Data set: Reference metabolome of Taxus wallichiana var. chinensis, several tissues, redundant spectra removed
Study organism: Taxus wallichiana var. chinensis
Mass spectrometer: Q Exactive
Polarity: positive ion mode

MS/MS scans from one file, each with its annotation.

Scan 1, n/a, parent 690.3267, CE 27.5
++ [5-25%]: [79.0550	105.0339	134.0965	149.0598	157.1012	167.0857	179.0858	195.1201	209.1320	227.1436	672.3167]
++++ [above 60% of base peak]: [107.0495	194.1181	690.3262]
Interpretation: C39H48NO10+; most likely C39H47NO10 as [M+H]+. No structure assigned.
Fragment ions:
  m/z 690.3262 C39H48NO10+ precursor
  m/z 672.3167 C39H46NO9+ (H2O lost)
  m/z 227.1436 C16H19O+
  m/z 209.1320 C16H17+
  m/z 194.1181 C11H16NO2+
  m/z 179.0858 C14H11+
  m/z 167.0857 C13H11+
  m/z 157.1012 C12H13+
  m/z 149.0598 C9H9O2+
  m/z 134.0965 C9H12N+
  m/z 107.0495 C7H7O+
  m/z 105.0339 C7H5O+
  m/z 79.0550 C6H7+

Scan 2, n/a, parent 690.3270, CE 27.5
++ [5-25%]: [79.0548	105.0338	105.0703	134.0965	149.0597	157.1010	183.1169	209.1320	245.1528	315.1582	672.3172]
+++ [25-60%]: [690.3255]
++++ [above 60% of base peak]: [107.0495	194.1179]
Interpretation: C39H48NO10+; most likely C39H47NO10 as [M+H]+. No structure assigned.
Fragment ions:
  m/z 690.3255 C39H48NO10+ precursor
  m/z 672.3172 C39H46NO9+ (H2O lost)
  m/z 209.1320 C16H17+
  m/z 194.1179 C11H16NO2+
  m/z 183.1169 C14H15+
  m/z 157.1010 C12H13+
  m/z 149.0597 C9H9O2+
  m/z 134.0965 C9H12N+
  m/z 107.0495 C7H7O+
  m/z 105.0703 C8H9+
  m/z 105.0338 C7H5O+
  m/z 79.0548 C6H7+

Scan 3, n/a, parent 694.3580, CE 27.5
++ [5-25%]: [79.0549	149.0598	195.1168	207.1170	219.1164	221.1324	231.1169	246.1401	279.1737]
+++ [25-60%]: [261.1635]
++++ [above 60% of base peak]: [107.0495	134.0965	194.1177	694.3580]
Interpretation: C39H52NO10+; most likely C39H51NO10 as [M+H]+. No structure assigned. Class: Prenol lipids.
Fragment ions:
  m/z 694.3580 C39H52NO10+ precursor
  m/z 279.1737 C20H23O+
  m/z 261.1635 C20H21+
  m/z 246.1401 C19H18+•
  m/z 231.1169 C18H15+
  m/z 221.1324 C17H17+
  m/z 219.1164 C17H15+
  m/z 207.1170 C16H15+
  m/z 195.1168 C15H15+
  m/z 194.1177 C11H16NO2+
  m/z 149.0598 C9H9O2+
  m/z 134.0965 C9H12N+
  m/z 107.0495 C7H7O+
  m/z 79.0549 C6H7+
Ranked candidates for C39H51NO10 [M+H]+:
  C=C1C(OC(=O)CC(c2ccccc2)N(C)C)C=CC2(C)C(OC(C)=O)C(OC(C)=O)C3=C(C)C(OC(C)=O)CC(C(OC(C)=O)C12)C3(C)C (in silico), p=12%
  not listed, p=88%

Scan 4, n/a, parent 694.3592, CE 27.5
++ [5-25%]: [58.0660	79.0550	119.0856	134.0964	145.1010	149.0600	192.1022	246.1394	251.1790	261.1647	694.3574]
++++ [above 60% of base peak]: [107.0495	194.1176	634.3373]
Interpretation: C39H52NO10+; most likely C39H51NO10 as [M+H]+. No structure assigned.
Fragment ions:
  m/z 694.3574 C39H52NO10+ precursor
  m/z 634.3373 C37H48NO8+ (C2H4O2 lost)
  m/z 261.1647 C20H21+
  m/z 251.1790 C19H23+
  m/z 194.1176 C11H16NO2+
  m/z 192.1022 C11H14NO2+
  m/z 149.0600 C9H9O2+
  m/z 145.1010 C11H13+
  m/z 134.0964 C9H12N+
  m/z 119.0856 C9H11+
  m/z 107.0495 C7H7O+
  m/z 79.0550 C6H7+
  m/z 58.0660 C3H8N+
Ranked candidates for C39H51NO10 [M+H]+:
  C=C1C(OC(=O)CC(c2ccccc2)N(C)C)C=CC2(C)C(OC(C)=O)C(OC(C)=O)C3=C(C)C(OC(C)=O)CC(C(OC(C)=O)C12)C3(C)C (in silico), p=12%
  not listed, p=88%

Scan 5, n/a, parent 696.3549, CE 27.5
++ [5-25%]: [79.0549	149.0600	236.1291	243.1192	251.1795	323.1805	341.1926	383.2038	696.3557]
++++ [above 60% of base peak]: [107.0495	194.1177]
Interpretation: Unassigned.

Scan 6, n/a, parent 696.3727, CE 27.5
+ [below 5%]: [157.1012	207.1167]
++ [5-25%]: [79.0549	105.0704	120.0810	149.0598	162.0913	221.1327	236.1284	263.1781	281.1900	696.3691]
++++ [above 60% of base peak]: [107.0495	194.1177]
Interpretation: Composition C39H54NO10+; not identified further. Class: Prenol lipids.
Fragment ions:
  m/z 696.3691 C39H54NO10+ precursor
  m/z 281.1900 C20H25O+
  m/z 236.1284 C13H18NO3+
  m/z 221.1327 C17H17+
  m/z 207.1167 C16H15+
  m/z 194.1177 C11H16NO2+
  m/z 162.0913 C10H12NO+
  m/z 157.1012 C12H13+
  m/z 149.0598 C9H9O2+
  m/z 120.0810 C8H10N+
  m/z 107.0495 C7H7O+
  m/z 105.0704 C8H9+
  m/z 79.0549 C6H7+

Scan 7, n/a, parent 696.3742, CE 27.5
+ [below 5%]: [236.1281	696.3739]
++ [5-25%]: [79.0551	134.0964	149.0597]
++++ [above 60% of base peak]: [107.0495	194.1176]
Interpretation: Composition C39H54NO10+; not identified further.
Fragment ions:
  m/z 696.3739 C39H54NO10+ precursor
  m/z 236.1281 C13H18NO3+
  m/z 194.1176 C11H16NO2+
  m/z 149.0597 C9H9O2+
  m/z 134.0964 C9H12N+
  m/z 107.0495 C7H7O+
  m/z 79.0551 C6H7+

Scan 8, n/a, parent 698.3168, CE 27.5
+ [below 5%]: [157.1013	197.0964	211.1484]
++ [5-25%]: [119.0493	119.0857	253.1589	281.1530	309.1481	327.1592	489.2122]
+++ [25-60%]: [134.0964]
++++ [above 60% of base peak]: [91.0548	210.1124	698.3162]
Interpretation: C37H48NO12+; most likely C37H47NO12 as [M+H]+. No structure assigned.
Fragment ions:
  m/z 698.3162 C37H48NO12+ precursor
  m/z 489.2122 C26H33O9+
  m/z 327.1592 C20H23O4+
  m/z 309.1481 C20H21O3+
  m/z 281.1530 C19H21O2+
  m/z 253.1589 C18H21O+
  m/z 211.1484 C16H19+
  m/z 210.1124 C11H16NO3+
  m/z 197.0964 C14H13O+
  m/z 157.1013 C12H13+
  m/z 134.0964 C9H12N+
  m/z 119.0857 C9H11+
  m/z 119.0493 C8H7O+
  m/z 91.0548 C7H7+

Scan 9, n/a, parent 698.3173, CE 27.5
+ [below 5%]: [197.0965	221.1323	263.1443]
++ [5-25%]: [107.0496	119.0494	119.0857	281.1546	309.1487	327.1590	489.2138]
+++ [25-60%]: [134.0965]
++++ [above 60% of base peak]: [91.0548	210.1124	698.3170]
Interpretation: C37H48NO12+; most likely C37H47NO12 as [M+H]+. No structure assigned.
Fragment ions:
  m/z 698.3170 C37H48NO12+ precursor
  m/z 489.2138 C26H33O9+
  m/z 327.1590 C20H23O4+
  m/z 309.1487 C20H21O3+
  m/z 281.1546 C19H21O2+
  m/z 221.1323 C17H17+
  m/z 210.1124 C11H16NO3+
  m/z 197.0965 C14H13O+
  m/z 134.0965 C9H12N+
  m/z 119.0857 C9H11+
  m/z 119.0494 C8H7O+
  m/z 107.0496 C7H7O+
  m/z 91.0548 C7H7+

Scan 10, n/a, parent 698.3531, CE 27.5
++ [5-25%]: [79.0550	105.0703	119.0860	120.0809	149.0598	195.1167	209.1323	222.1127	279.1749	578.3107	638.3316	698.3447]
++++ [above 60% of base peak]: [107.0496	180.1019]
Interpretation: C38H52NO11+; most likely C38H51NO11 as [M+H]+. No structure assigned. Class: Prenol lipids.
Fragment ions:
  m/z 638.3316 C36H48NO9+ (C2H4O2 lost)
  m/z 578.3107 C34H44NO7+
  m/z 279.1749 C20H23O+
  m/z 222.1127 C12H16NO3+
  m/z 209.1323 C16H17+
  m/z 195.1167 C15H15+
  m/z 180.1019 C10H14NO2+
  m/z 149.0598 C9H9O2+
  m/z 120.0809 C8H10N+
  m/z 119.0860 C9H11+
  m/z 107.0496 C7H7O+
  m/z 105.0703 C8H9+
  m/z 79.0550 C6H7+

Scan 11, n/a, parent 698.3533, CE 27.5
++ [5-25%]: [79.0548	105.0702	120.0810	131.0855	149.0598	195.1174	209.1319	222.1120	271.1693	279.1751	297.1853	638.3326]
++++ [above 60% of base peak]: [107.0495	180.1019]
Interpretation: C38H52NO11+; most likely C38H51NO11 as [M+H]+. No structure assigned. Class: Prenol lipids.
Fragment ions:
  m/z 638.3326 C36H48NO9+ (C2H4O2 lost)
  m/z 297.1853 C20H25O2+
  m/z 279.1751 C20H23O+
  m/z 271.1693 C18H23O2+
  m/z 222.1120 C12H16NO3+
  m/z 209.1319 C16H17+
  m/z 195.1174 C15H15+
  m/z 180.1019 C10H14NO2+
  m/z 149.0598 C9H9O2+
  m/z 131.0855 C10H11+
  m/z 120.0810 C8H10N+
  m/z 107.0495 C7H7O+
  m/z 105.0702 C8H9+
  m/z 79.0548 C6H7+

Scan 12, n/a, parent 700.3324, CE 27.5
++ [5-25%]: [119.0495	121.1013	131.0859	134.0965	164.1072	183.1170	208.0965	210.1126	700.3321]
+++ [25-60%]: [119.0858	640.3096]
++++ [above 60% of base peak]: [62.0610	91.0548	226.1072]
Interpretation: C37H50NO12+; most likely C37H49NO12 as [M+H]+. No structure assigned.
Fragment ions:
  m/z 700.3321 C37H50NO12+ precursor
  m/z 226.1072 C11H16NO4+
  m/z 210.1126 C11H16NO3+
  m/z 208.0965 C11H14NO3+
  m/z 183.1170 C14H15+
  m/z 164.1072 C10H14NO+
  m/z 134.0965 C9H12N+
  m/z 131.0859 C10H11+
  m/z 121.1013 C9H13+
  m/z 119.0858 C9H11+
  m/z 119.0495 C8H7O+
  m/z 91.0548 C7H7+
  m/z 62.0610 C2H8NO+

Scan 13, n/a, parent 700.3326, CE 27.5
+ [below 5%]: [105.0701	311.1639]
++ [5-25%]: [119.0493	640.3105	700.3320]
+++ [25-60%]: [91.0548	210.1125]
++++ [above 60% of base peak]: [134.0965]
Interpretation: C37H50NO12+; most likely C37H49NO12 as [M+H]+. No structure assigned.
Fragment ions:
  m/z 700.3320 C37H50NO12+ precursor
  m/z 640.3105 C35H46NO10+ (C2H4O2 lost)
  m/z 311.1639 C20H23O3+
  m/z 210.1125 C11H16NO3+
  m/z 134.0965 C9H12N+
  m/z 119.0493 C8H7O+
  m/z 105.0701 C8H9+
  m/z 91.0548 C7H7+

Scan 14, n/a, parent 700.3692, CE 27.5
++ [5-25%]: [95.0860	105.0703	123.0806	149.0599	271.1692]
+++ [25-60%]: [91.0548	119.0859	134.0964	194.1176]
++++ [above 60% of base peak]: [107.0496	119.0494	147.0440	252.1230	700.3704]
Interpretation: Composition C38H54NO11+; not identified further.
Fragment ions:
  m/z 700.3704 C38H54NO11+ precursor
  m/z 271.1692 C18H23O2+
  m/z 252.1230 C13H18NO4+
  m/z 194.1176 C11H16NO2+
  m/z 149.0599 C9H9O2+
  m/z 147.0440 C9H7O2+
  m/z 134.0964 C9H12N+
  m/z 123.0806 C8H11O+
  m/z 119.0859 C9H11+
  m/z 119.0494 C8H7O+
  m/z 107.0496 C7H7O+
  m/z 105.0703 C8H9+
  m/z 95.0860 C7H11+
  m/z 91.0548 C7H7+

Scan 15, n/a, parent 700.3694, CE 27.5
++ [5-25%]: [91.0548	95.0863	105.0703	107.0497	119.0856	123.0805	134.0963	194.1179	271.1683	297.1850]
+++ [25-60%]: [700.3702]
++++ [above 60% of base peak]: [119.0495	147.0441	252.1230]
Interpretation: Composition C38H54NO11+; not identified further.
Fragment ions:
  m/z 700.3702 C38H54NO11+ precursor
  m/z 297.1850 C20H25O2+
  m/z 252.1230 C13H18NO4+
  m/z 194.1179 C11H16NO2+
  m/z 147.0441 C9H7O2+
  m/z 134.0963 C9H12N+
  m/z 123.0805 C8H11O+
  m/z 119.0856 C9H11+
  m/z 119.0495 C8H7O+
  m/z 107.0497 C7H7O+
  m/z 105.0703 C8H9+
  m/z 95.0863 C7H11+
  m/z 91.0548 C7H7+

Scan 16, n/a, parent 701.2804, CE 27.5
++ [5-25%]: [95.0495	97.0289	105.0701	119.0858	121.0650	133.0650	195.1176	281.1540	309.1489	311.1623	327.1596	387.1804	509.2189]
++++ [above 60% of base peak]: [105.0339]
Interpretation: Composition C36H45O14+; not identified further.
Fragment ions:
  m/z 509.2189 C29H33O8+
  m/z 387.1804 C22H27O6+
  m/z 327.1596 C20H23O4+
  m/z 309.1489 C20H21O3+
  m/z 281.1540 C19H21O2+
  m/z 195.1176 C15H15+
  m/z 133.0650 C9H9O+
  m/z 121.0650 C8H9O+
  m/z 119.0858 C9H11+
  m/z 105.0701 C8H9+
  m/z 105.0339 C7H5O+
  m/z 97.0289 C5H5O2+
  m/z 95.0495 C6H7O+

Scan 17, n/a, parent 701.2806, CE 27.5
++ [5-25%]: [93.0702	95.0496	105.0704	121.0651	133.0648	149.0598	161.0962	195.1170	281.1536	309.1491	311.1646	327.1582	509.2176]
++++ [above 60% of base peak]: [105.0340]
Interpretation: Composition C36H45O14+; not identified further.
Fragment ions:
  m/z 509.2176 C29H33O8+
  m/z 311.1646 C20H23O3+
  m/z 309.1491 C20H21O3+
  m/z 281.1536 C19H21O2+
  m/z 195.1170 C15H15+
  m/z 161.0962 C11H13O+
  m/z 149.0598 C9H9O2+
  m/z 133.0648 C9H9O+
  m/z 121.0651 C8H9O+
  m/z 105.0704 C8H9+
  m/z 105.0340 C7H5O+
  m/z 95.0496 C6H7O+
  m/z 93.0702 C7H9+

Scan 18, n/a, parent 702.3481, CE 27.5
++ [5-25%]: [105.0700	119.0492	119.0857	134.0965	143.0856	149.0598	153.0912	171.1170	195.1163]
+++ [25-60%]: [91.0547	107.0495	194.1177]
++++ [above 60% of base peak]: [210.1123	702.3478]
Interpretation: C37H52NO12+; most likely C37H51NO12 as [M+H]+. No structure assigned.
Fragment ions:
  m/z 702.3478 C37H52NO12+ precursor
  m/z 210.1123 C11H16NO3+
  m/z 195.1163 C15H15+
  m/z 194.1177 C11H16NO2+
  m/z 171.1170 C13H15+
  m/z 153.0912 C9H13O2+
  m/z 149.0598 C9H9O2+
  m/z 143.0856 C11H11+
  m/z 134.0965 C9H12N+
  m/z 119.0857 C9H11+
  m/z 119.0492 C8H7O+
  m/z 107.0495 C7H7O+
  m/z 105.0700 C8H9+
  m/z 91.0547 C7H7+

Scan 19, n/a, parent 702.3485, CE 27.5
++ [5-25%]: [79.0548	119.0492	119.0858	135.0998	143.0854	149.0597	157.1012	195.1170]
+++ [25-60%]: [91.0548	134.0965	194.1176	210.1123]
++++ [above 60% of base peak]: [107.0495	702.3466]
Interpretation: C37H52NO12+; most likely C37H51NO12 as [M+H]+. No structure assigned.
Fragment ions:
  m/z 702.3466 C37H52NO12+ precursor
  m/z 210.1123 C11H16NO3+
  m/z 195.1170 C15H15+
  m/z 194.1176 C11H16NO2+
  m/z 157.1012 C12H13+
  m/z 149.0597 C9H9O2+
  m/z 143.0854 C11H11+
  m/z 134.0965 C9H12N+
  m/z 119.0858 C9H11+
  m/z 119.0492 C8H7O+
  m/z 107.0495 C7H7O+
  m/z 91.0548 C7H7+
  m/z 79.0548 C6H7+

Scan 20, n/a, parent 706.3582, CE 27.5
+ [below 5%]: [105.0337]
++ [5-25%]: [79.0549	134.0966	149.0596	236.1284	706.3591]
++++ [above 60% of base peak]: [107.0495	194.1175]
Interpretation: Formula only (level 4): C43H49FN3O3P, [M+H]+.
Fragment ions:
  m/z 706.3591 C43H50FN3O3P+ precursor
  m/z 134.0966 C9H12N+

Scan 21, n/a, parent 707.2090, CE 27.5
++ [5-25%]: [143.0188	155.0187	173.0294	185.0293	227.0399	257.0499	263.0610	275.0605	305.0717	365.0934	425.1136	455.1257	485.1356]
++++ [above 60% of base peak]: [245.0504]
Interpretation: Not annotated.

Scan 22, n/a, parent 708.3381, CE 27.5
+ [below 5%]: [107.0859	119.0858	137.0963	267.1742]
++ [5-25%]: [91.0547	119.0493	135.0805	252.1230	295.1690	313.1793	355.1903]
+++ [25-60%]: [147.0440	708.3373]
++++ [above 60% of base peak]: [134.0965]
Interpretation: Composition C39H50NO11+; not identified further.
Fragment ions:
  m/z 708.3373 C39H50NO11+ precursor
  m/z 355.1903 C22H27O4+
  m/z 313.1793 C20H25O3+
  m/z 295.1690 C20H23O2+
  m/z 252.1230 C13H18NO4+
  m/z 147.0440 C9H7O2+
  m/z 135.0805 C9H11O+
  m/z 134.0965 C9H12N+
  m/z 119.0858 C9H11+
  m/z 119.0493 C8H7O+
  m/z 107.0859 C8H11+
  m/z 91.0547 C7H7+

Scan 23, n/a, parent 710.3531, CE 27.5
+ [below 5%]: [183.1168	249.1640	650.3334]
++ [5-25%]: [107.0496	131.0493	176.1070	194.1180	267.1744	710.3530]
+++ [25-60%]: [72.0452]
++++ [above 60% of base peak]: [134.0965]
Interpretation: C39H52NO11+; most likely C39H51NO11 as [M+H]+. No structure assigned.
Fragment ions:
  m/z 710.3530 C39H52NO11+ precursor
  m/z 267.1744 C19H23O+
  m/z 194.1180 C11H16NO2+
  m/z 176.1070 C11H14NO+
  m/z 134.0965 C9H12N+
  m/z 131.0493 C9H7O+
  m/z 107.0496 C7H7O+
  m/z 72.0452 C3H6NO+

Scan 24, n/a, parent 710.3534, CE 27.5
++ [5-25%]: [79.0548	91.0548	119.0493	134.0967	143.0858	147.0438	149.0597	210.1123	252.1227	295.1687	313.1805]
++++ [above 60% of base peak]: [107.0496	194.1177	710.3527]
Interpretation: Composition C39H52NO11+; not identified further.
Fragment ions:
  m/z 710.3527 C39H52NO11+ precursor
  m/z 313.1805 C20H25O3+
  m/z 295.1687 C20H23O2+
  m/z 252.1227 C13H18NO4+
  m/z 210.1123 C11H16NO3+
  m/z 194.1177 C11H16NO2+
  m/z 149.0597 C9H9O2+
  m/z 147.0438 C9H7O2+
  m/z 143.0858 C11H11+
  m/z 134.0967 C9H12N+
  m/z 119.0493 C8H7O+
  m/z 107.0496 C7H7O+
  m/z 91.0548 C7H7+
  m/z 79.0548 C6H7+

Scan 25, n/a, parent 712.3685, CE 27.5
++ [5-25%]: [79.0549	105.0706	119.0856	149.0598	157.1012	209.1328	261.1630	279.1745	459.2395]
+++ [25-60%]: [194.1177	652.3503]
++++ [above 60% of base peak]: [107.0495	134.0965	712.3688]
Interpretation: C39H54NO11+; most likely C39H53NO11 as [M+H]+. No structure assigned. Class: Prenol lipids.
Fragment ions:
  m/z 712.3688 C39H54NO11+ precursor
  m/z 652.3503 C37H50NO9+ (C2H4O2 lost)
  m/z 459.2395 C26H35O7+
  m/z 279.1745 C20H23O+
  m/z 261.1630 C20H21+
  m/z 209.1328 C16H17+
  m/z 194.1177 C11H16NO2+
  m/z 157.1012 C12H13+
  m/z 149.0598 C9H9O2+
  m/z 134.0965 C9H12N+
  m/z 119.0856 C9H11+
  m/z 107.0495 C7H7O+
  m/z 105.0706 C8H9+
  m/z 79.0549 C6H7+

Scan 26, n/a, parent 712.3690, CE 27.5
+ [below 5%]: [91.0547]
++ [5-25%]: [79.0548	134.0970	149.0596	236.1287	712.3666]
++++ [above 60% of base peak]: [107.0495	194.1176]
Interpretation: Composition C39H54NO11+; not identified further. Class: Prenol lipids.
Fragment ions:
  m/z 712.3666 C39H54NO11+ precursor
  m/z 236.1287 C13H18NO3+
  m/z 194.1176 C11H16NO2+
  m/z 149.0596 C9H9O2+
  m/z 134.0970 C9H12N+
  m/z 107.0495 C7H7O+
  m/z 91.0547 C7H7+
  m/z 79.0548 C6H7+

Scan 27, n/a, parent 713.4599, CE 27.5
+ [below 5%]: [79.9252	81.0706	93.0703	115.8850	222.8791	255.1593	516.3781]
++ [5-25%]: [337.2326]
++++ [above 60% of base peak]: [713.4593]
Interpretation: Unknown.

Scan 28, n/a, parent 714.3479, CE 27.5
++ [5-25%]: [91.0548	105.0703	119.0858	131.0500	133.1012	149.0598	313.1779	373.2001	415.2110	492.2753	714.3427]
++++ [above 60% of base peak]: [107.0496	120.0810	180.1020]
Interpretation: C38H52NO12+; most likely C38H51NO12 as [M+H]+. No structure assigned.
Fragment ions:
  m/z 714.3427 C38H52NO12+ precursor
  m/z 492.2753 C30H38NO5+
  m/z 415.2110 C24H31O6+
  m/z 180.1020 C10H14NO2+
  m/z 149.0598 C9H9O2+
  m/z 133.1012 C10H13+
  m/z 131.0500 C9H7O+
  m/z 120.0810 C8H10N+
  m/z 119.0858 C9H11+
  m/z 107.0496 C7H7O+
  m/z 105.0703 C8H9+
  m/z 91.0548 C7H7+

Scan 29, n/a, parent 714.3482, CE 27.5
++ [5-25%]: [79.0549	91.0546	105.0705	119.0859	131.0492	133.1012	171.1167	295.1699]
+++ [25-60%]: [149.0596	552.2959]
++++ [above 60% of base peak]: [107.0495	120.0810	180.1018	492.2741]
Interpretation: C38H52NO12+; most likely C38H51NO12 as [M+H]+. No structure assigned.
Fragment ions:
  m/z 552.2959 C32H42NO7+
  m/z 492.2741 C30H38NO5+
  m/z 295.1699 C20H23O2+
  m/z 180.1018 C10H14NO2+
  m/z 171.1167 C13H15+
  m/z 149.0596 C9H9O2+
  m/z 133.1012 C10H13+
  m/z 131.0492 C9H7O+
  m/z 120.0810 C8H10N+
  m/z 119.0859 C9H11+
  m/z 107.0495 C7H7O+
  m/z 105.0705 C8H9+
  m/z 91.0546 C7H7+
  m/z 79.0549 C6H7+

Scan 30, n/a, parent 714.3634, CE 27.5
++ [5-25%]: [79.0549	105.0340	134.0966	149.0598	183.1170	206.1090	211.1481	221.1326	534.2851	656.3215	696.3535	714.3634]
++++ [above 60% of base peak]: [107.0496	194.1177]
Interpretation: C42H52NO9+; most likely C42H51NO9 as [M+H]+. No structure assigned. Class: Prenol lipids.
Fragment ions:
  m/z 714.3634 C42H52NO9+ precursor
  m/z 696.3535 C42H50NO8+ (H2O lost)
  m/z 656.3215 C39H46NO8+ (C3H6O lost)
  m/z 534.2851 C32H40NO6+
  m/z 221.1326 C17H17+
  m/z 211.1481 C16H19+
  m/z 206.1090 C16H14+•
  m/z 194.1177 C11H16NO2+
  m/z 183.1170 C14H15+
  m/z 149.0598 C9H9O2+
  m/z 134.0966 C9H12N+
  m/z 107.0496 C7H7O+
  m/z 105.0340 C7H5O+
  m/z 79.0549 C6H7+

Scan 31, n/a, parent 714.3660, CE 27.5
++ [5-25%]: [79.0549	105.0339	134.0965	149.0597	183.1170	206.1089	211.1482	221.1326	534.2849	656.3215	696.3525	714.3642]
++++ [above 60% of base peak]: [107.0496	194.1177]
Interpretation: C42H52NO9+; most likely C42H51NO9 as [M+H]+. No structure assigned. Class: Prenol lipids.
Fragment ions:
  m/z 714.3642 C42H52NO9+ precursor
  m/z 696.3525 C42H50NO8+ (H2O lost)
  m/z 656.3215 C39H46NO8+ (C3H6O lost)
  m/z 534.2849 C32H40NO6+
  m/z 221.1326 C17H17+
  m/z 211.1482 C16H19+
  m/z 194.1177 C11H16NO2+
  m/z 183.1170 C14H15+
  m/z 149.0597 C9H9O2+
  m/z 134.0965 C9H12N+
  m/z 107.0496 C7H7O+
  m/z 105.0339 C7H5O+
  m/z 79.0549 C6H7+

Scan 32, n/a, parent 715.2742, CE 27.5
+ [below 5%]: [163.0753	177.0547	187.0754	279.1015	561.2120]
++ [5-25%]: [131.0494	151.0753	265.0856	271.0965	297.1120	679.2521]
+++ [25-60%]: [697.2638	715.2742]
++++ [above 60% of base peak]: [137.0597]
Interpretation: C40H43O12+; most likely C40H42O12 as [M+H]+. No structure assigned. Class: Furanoid lignans.
Fragment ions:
  m/z 715.2742 C40H43O12+ precursor
  m/z 697.2638 C40H41O11+ (H2O lost)
  m/z 561.2120 C32H33O9+
  m/z 297.1120 C18H17O4+
  m/z 279.1015 C18H15O3+
  m/z 271.0965 C16H15O4+
  m/z 265.0856 C17H13O3+
  m/z 187.0754 C12H11O2+
  m/z 163.0753 C10H11O2+
  m/z 151.0753 C9H11O2+
  m/z 137.0597 C8H9O2+
  m/z 131.0494 C9H7O+

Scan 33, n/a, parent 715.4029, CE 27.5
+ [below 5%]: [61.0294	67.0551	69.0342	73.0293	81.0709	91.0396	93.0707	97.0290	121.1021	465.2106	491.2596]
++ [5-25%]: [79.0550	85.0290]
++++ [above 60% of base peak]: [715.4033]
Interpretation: No annotation.
